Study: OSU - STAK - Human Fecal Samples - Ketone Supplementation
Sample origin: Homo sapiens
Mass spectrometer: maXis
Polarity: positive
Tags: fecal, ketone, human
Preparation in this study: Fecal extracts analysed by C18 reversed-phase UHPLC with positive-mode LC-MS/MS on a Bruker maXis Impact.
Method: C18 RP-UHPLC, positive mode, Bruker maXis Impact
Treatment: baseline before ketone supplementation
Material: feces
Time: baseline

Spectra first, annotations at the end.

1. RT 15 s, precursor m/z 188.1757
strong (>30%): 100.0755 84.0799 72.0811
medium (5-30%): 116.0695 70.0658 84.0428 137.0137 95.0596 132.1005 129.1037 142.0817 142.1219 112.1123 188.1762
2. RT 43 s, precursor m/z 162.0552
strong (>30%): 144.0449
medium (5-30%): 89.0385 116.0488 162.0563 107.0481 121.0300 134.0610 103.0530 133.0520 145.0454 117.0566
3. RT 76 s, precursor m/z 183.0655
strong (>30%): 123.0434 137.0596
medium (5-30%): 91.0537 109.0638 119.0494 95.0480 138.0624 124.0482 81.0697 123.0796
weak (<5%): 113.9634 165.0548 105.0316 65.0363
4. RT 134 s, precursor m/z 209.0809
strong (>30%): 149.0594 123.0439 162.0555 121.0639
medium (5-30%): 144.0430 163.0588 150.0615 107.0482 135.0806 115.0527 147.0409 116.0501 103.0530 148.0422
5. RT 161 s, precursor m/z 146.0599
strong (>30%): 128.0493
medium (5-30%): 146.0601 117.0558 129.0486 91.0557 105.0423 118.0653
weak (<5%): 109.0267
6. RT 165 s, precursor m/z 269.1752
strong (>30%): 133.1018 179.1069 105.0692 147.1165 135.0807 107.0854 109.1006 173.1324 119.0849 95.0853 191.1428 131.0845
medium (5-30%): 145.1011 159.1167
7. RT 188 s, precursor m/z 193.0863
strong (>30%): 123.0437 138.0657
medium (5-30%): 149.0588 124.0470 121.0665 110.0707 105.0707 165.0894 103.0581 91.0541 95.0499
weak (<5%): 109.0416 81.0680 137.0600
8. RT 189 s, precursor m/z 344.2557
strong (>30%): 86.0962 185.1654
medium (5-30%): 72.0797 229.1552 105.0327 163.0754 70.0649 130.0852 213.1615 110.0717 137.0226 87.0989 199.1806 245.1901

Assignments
1 (188.1757): Likely formula C9H21N3O ([M+H]+, ion C9H22N3O+). Class: Carboximidic acids and derivatives.
Assigned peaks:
- 188.1762 C9H22N3O+ (precursor)
- 142.1219 C8H16NO+ loss of CH6N2
- 112.1123 C7H14N+ loss of C2H8N2O
- 100.0755 C5H10NO+ loss of C4H12N2
- 95.0596 C5H7N2+ loss of C4H15NO
- 84.0799 C5H10N+
- 72.0811 C4H10N+
- 70.0658 C4H8N+
Possible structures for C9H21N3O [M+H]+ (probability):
- N1-Acetylspermidine, CC(=O)NCCCNCCCCN (0.21)
- N8-Acetylspermidine, CC(=O)NCCCCNCCCN (0.03)
- something else (0.76)
2 (162.0552): Ion formula C9H8NO2+; adduct and structure open. May be an in-source fragment.
Assigned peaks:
- 162.0563 C9H8NO2+ (precursor)
- 144.0449 C9H6NO+ loss of H2O
- 116.0488 C8H6N+ loss of CH2O2
- 107.0481 C7H7O+ loss of C2HNO
- 89.0385 C7H5+ loss of C2H3NO2
3 (183.0655): Likely formula C9H10O4 ([M+H]+, ion C9H11O4+). Class: Phenylpropanoic acids.
Assigned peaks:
- 165.0548 C9H9O3+ loss of H2O
- 137.0596 C8H9O2+ loss of CH2O2
- 123.0434 C7H7O2+ loss of C2H4O2
- 119.0494 C8H7O+ loss of CH2O2 + H2O
- 109.0638 C7H9O+ loss of C2H2O3
- 95.0480 C6H7O+ loss of C3H4O3
- 91.0537 C7H7+ loss of C2H4O4
- 81.0697 C6H9+
Possible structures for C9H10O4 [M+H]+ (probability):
- 3,5-Dihydroxyphenylpropionoic acid, O=C(O)CCc1cc(O)cc(O)c1 (0.29)
- O=C(O)CCC1=CC(=O)C(O)C=C1 (in silico) (0.03)
- Hydroxyphenyllactic acid, O=C(O)C(O)Cc1ccc(O)cc1 (0.03)
- something else (0.65)
4 (209.0809): Ion formula C11H13O4+; adduct and structure open.
Assigned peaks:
- 149.0594 C9H9O2+ loss of C2H4O2
- 135.0806 C9H11O+ loss of C2H2O3
- 123.0439 C7H7O2+ loss of C4H6O2
- 121.0639 C8H9O+ loss of C3H4O3
- 107.0482 C7H7O+
5 (146.0599): Ion formula C9H8NO+; adduct and structure open. May be an in-source fragment.
Assigned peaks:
- 146.0601 C9H8NO+ (precursor)
- 128.0493 C9H6N+ loss of H2O
- 118.0653 C8H8N+ loss of CO
6 (269.1752): Ion formula C15H25O4+; adduct and structure open.
Assigned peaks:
- 191.1428 C13H19O+ loss of C2H6O3
- 179.1069 C11H15O2+ loss of C4H10O2
- 173.1324 C13H17+ loss of C2H8O4
- 159.1167 C12H15+
- 147.1165 C11H15+
- 145.1011 C11H13+
- 135.0807 C9H11O+
- 133.1018 C10H13+
- 131.0845 C10H11+
- 119.0849 C9H11+
- 109.1006 C8H13+
- 107.0854 C8H11+
- 105.0692 C8H9+
- 95.0853 C7H11+
Possible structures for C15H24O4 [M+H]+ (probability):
- Deoxydihydro-artemisinin, CC1CCC2C(C)C(O)OC3OC4(C)CCC1C32O4 (0.06)
- CC1CCC2C(C)COC3OC4(C)CCC1C32OO4 (0.04)
- something else (0.90)
7 (193.0863): Ion formula C11H13O3+; adduct and structure open. This ion alone may not settle the call.
Assigned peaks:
- 149.0588 C9H9O2+ loss of C2H4O
- 123.0437 C7H7O2+ loss of C4H6O
- 105.0707 C8H9+ loss of C3H4O3
- 95.0499 C6H7O+ loss of C5H6O2
- 91.0541 C7H7+
8 (344.2557): Likely formula C17H33N3O4 ([M+H]+, ion C17H34N3O4+). Class: Polypeptides.
Assigned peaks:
- 229.1552 C11H21N2O3+
- 199.1806 C11H23N2O+
- 185.1654 C10H21N2O+
- 163.0754 C10H11O2+
- 137.0226 C7H5O3+
- 130.0852 C6H12NO2+
- 110.0717 C5H8N3+
- 105.0327 C7H5O+
- 86.0962 C5H12N+
- 72.0797 C4H10N+
- 70.0649 C4H8N+
